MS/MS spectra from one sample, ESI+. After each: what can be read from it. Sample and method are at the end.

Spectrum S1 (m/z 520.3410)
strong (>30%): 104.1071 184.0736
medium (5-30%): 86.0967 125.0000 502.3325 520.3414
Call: LPC 18:2, C26H50NO7P, [M+H]+; lysophosphatidylcholine by its class-specific fragments. Double-bond position and branching are not determined. It comes off at 5.6 min.
Fragment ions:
86.0967 C5H12N+
104.1071 C5H14NO+
125.0000 C2H6O4P+
184.0736 C5H15NO4P+
520.3414 C26H51NO7P+ precursor

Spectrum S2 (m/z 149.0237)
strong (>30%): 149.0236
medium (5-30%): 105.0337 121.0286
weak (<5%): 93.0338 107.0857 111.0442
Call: The ion is C8H5O3+. Estimated probability 1.00. It comes off at 6.2 min.
Fragment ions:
93.0338 C6H5O+
105.0337 C7H5O+
121.0286 C7H5O2+
149.0236 C8H5O3+ precursor

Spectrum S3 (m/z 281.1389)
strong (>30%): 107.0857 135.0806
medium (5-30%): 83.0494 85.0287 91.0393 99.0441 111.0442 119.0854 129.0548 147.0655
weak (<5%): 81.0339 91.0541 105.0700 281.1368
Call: The ion is C15H21O5+. Estimated probability 0.99. It comes off at 5.2 min.
Fragment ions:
83.0494 C5H7O+
85.0287 C4H5O2+
91.0393 C3H7O3+
91.0541 C7H7+
99.0441 C5H7O2+
107.0857 C8H11+
111.0442 C6H7O2+
119.0854 C9H11+
129.0548 C6H9O3+
135.0806 C9H11O+
147.0655 C6H11O4+
281.1368 C15H21O5+ precursor
Chance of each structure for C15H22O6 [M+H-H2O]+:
Cc1ccc(C2OC(CO)C(O)C(C(O)CO)O2)cc1C (0.09)
Cc1ccc(C2OCC(O)C(C(O)C(O)CO)O2)c(C)c1 (0.05)
not listed (0.86)

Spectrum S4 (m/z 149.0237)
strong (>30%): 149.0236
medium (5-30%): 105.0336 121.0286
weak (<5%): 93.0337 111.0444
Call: The ion is C8H5O3+. Estimated probability 1.00. It comes off at 4.8 min.
Fragment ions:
93.0337 C6H5O+
105.0336 C7H5O+
121.0286 C7H5O2+
149.0236 C8H5O3+ precursor

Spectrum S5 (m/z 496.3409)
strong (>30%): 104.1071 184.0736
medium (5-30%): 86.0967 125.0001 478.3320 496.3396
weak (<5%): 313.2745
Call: Lipid: LPC 16:0 (C24H50NO7P, [M+H]+). The spectrum gives chain length, not branching or attachment site. It comes off at 5.8 min.
Fragment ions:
86.0967 C5H12N+
104.1071 C5H14NO+
125.0001 C2H6O4P+
184.0736 C5H15NO4P+
313.2745 C19H37O3+
478.3320 C24H49NO6P+
496.3396 C24H51NO7P+ precursor

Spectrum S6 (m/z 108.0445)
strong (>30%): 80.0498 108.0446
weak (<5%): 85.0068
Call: Likely formula C6H5NO ([M+H]+, ion C6H6NO+). Estimated probability 0.97. It comes off at 2.8 min.
Fragment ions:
80.0498 C5H6N+
108.0446 C6H6NO+ precursor
Chance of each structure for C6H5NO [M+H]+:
Pyridine-3-carbaldehyde, O=Cc1cccnc1 (0.15)
Pyridine-2-carbaldehyde, O=Cc1ccccn1 (0.04)
not listed (0.81)

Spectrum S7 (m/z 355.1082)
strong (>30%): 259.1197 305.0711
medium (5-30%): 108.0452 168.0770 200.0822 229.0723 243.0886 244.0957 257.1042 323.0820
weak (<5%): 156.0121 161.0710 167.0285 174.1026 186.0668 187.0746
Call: Likely formula C14H18N4O5S ([M+H]+, ion C14H19N4O5S+). Estimated probability 0.96. It comes off at 3.9 min.
Fragment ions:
108.0452 C6H6NO+
168.0770 C7H10N3O2+
174.1026 C10H12N3+
186.0668 C10H8N3O+
187.0746 C12H11O2+
200.0822 C11H10N3O+
229.0723 C11H9N4O2+
243.0886 C12H11N4O2+
244.0957 C12H12N4O2+•
257.1042 C13H13N4O2+
259.1197 C13H15N4O2+
305.0711 C13H13N4O3S+
323.0820 C13H15N4O4S+

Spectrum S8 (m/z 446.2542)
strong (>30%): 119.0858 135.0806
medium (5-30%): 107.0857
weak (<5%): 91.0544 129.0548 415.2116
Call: Likely formula C25H32O6 ([M+NH4]+, ion C25H36NO6+). Estimated probability 0.90. It comes off at 5.2 min.
Fragment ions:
107.0857 C8H11+
119.0858 C9H11+
135.0806 C9H11O+
Chance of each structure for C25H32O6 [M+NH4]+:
Cc1ccc(C2OC(C(O)CO)C3OC(c4ccc(C)c(C)c4)OC(C)C3O2)cc1C (0.13)
Cc1ccc(C2OC3COC(c4ccc(C(C)C)cc4)OC3C(C(O)CO)O2)cc1C (0.09)
Cc1ccc(C2OCC3OC(c4ccc(C(C)C)cc4)OC(C(O)CO)C3O2)cc1C (0.05)
not listed (0.73)

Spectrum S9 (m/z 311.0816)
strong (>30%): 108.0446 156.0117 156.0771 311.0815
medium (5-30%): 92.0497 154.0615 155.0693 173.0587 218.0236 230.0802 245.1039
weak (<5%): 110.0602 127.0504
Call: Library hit: Sulfadimethoxine; C12H14N4O4S; [M+H]+; COc1cc(NS(=O)(=O)c2ccc(N)cc2)nc(OC)n1. The isomer Sulfadoxine (COc1ncnc(NS(=O)(=O)c2ccc(N)cc2)c1OC) fits about as well. It comes off at 3.4 min.
Fragment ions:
92.0497 C6H6N+
108.0446 C6H6NO+
110.0602 C6H8NO+
127.0504 C5H7N2O2+
154.0615 C6H8N3O2+
156.0117 C6H6NO2S+
156.0771 C6H10N3O2+
218.0236 C6H8N3O4S+
245.1039 C12H13N4O2+
311.0815 C12H15N4O4S+ precursor

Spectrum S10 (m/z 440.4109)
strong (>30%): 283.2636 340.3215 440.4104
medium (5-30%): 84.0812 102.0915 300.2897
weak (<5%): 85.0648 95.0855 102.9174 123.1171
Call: Likely formula C27H53NO3 ([M+H]+, ion C27H54NO3+). Estimated probability 0.97. It comes off at 6.6 min.
Fragment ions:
84.0812 C5H10N+
85.0648 C5H9O+
95.0855 C7H11+
102.0915 C5H12NO+
123.1171 C9H15+
283.2636 C18H35O2+
300.2897 C18H38NO2+
340.3215 C21H42NO2+
440.4104 C27H54NO3+ precursor
Chance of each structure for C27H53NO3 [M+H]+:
CCCCCCCCCCCCCCCC(=O)OCCN1C(C)(C)CC(O)CC1(C)C (in silico) (0.20)
not listed (0.80)

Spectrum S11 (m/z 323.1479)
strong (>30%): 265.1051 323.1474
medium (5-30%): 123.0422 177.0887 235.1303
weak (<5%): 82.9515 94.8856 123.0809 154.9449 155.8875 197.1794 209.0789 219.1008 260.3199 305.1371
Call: Likely formula C15H24O6 ([M+Na]+, ion C15H24NaO6+). Estimated probability 0.96. It comes off at 8.3 min.
Fragment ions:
123.0422 C5H8NaO2+
123.0809 C8H11O+
177.0887 C9H14NaO2+
209.0789 C9H14NaO4+
219.1008 C13H15O3+
235.1303 C12H20NaO3+
265.1051 C12H18NaO5+
305.1371 C15H22NaO5+
323.1474 C15H24NaO6+ precursor

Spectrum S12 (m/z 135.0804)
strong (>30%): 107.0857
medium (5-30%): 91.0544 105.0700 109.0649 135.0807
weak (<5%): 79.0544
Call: The ion is C9H11O+. Estimated probability 1.00. Co-elutes with S8, which gives this ion as a fragment: possibly formed in the source. It comes off at 5.2 min.
Fragment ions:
91.0544 C7H7+
105.0700 C8H9+
107.0857 C8H11+
109.0649 C7H9O+
135.0807 C9H11O+ precursor

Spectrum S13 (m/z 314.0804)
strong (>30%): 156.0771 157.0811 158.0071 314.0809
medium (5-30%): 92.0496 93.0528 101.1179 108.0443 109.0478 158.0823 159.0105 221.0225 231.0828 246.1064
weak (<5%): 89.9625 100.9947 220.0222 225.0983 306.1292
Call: No confident match or formula. It comes off at 3.5 min.

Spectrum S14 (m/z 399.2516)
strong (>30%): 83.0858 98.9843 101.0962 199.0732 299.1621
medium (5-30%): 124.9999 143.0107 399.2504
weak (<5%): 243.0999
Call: [M+H]+, C18H39O7P, CCCCOCCOP(=O)(OCCOCCCC)OCCOCCCC, Tri(butoxyethyl)phosphate [level 2] Isomers are not excluded. It comes off at 6.1 min.
Fragment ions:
83.0858 C6H11+
98.9843 H4O4P+
101.0962 C6H13O+
124.9999 C2H6O4P+
143.0107 C2H8O5P+
199.0732 C6H16O5P+
243.0999 C8H20O6P+
299.1621 C12H28O6P+
399.2504 C18H40O7P+ precursor

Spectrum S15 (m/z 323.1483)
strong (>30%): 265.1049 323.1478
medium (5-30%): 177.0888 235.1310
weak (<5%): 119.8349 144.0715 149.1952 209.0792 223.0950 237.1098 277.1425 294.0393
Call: Likely formula C15H24O6 ([M+Na]+, ion C15H24NaO6+). Estimated probability 0.95. It comes off at 7.6 min.
Fragment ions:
177.0888 C9H14NaO2+
209.0792 C9H14NaO4+
235.1310 C12H20NaO3+
237.1098 C11H18NaO4+
265.1049 C12H18NaO5+
277.1425 C14H22NaO4+
323.1478 C15H24NaO6+ precursor

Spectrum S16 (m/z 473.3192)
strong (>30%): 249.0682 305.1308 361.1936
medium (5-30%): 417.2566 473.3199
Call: Likely formula C29H45O3P ([M+H]+, ion C29H46O3P+). Class: Benzene and substituted derivatives. Estimated probability 0.92. It comes off at 8.3 min.
Fragment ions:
249.0682 C13H14O3P+
305.1308 C17H22O3P+
361.1936 C21H30O3P+
417.2566 C25H38O3P+
473.3199 C29H46O3P+ precursor
Chance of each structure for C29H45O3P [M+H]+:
CC(C)(C)c1ccc(OP(C)(=O)Oc2ccc(C(C)(C)C)cc2C(C)(C)C)c(C(C)(C)C)c1 (0.25)
bis(2,4-ditert-butylphenyl) methyl phosphite, COP(Oc1ccc(C(C)(C)C)cc1C(C)(C)C)Oc1ccc(C(C)(C)C)cc1C(C)(C)C (0.14)
Cc1cc(C(C)(C)C)c(OP(O)Oc2ccc(C(C)(C)C)cc2C(C)(C)C)c(C(C)(C)C)c1 (0.11)
not listed (0.50)

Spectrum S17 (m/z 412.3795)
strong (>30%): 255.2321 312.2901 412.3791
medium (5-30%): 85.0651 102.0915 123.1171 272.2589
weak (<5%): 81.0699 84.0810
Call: Likely formula C25H49NO3 ([M+H]+, ion C25H50NO3+). Estimated probability 0.90. It comes off at 6.0 min.
Fragment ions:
84.0810 C5H10N+
85.0651 C5H9O+
102.0915 C5H12NO+
123.1171 C9H15+
255.2321 C16H31O2+
272.2589 C16H34NO2+
312.2901 C19H38NO2+
412.3791 C25H50NO3+ precursor
Chance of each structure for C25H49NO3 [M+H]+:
CCCCCCCCCCCCCC(=O)OCCN1C(C)(C)CC(O)CC1(C)C (in silico) (0.18)
not listed (0.82)

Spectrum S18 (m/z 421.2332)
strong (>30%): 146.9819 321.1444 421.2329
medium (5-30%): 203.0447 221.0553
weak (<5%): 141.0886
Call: Likely formula C18H39O7P ([M+Na]+, ion C18H39NaO7P+). Class: Organic phosphoric acids and derivatives. Estimated probability 1.00. It comes off at 6.1 min.
Fragment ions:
146.9819 C2H5NaO4P+
203.0447 C6H13NaO4P+
221.0553 C6H15NaO5P+
321.1444 C12H27NaO6P+
421.2329 C18H39NaO7P+ precursor
Chance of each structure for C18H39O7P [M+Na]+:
Tri(butoxyethyl)phosphate, CCCCOCCOP(=O)(OCCOCCCC)OCCOCCCC (0.17)
not listed (0.83)

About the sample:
MS platform: Q Exactive
Run type: blank
Dataset: Homechem LCMS data
Accession: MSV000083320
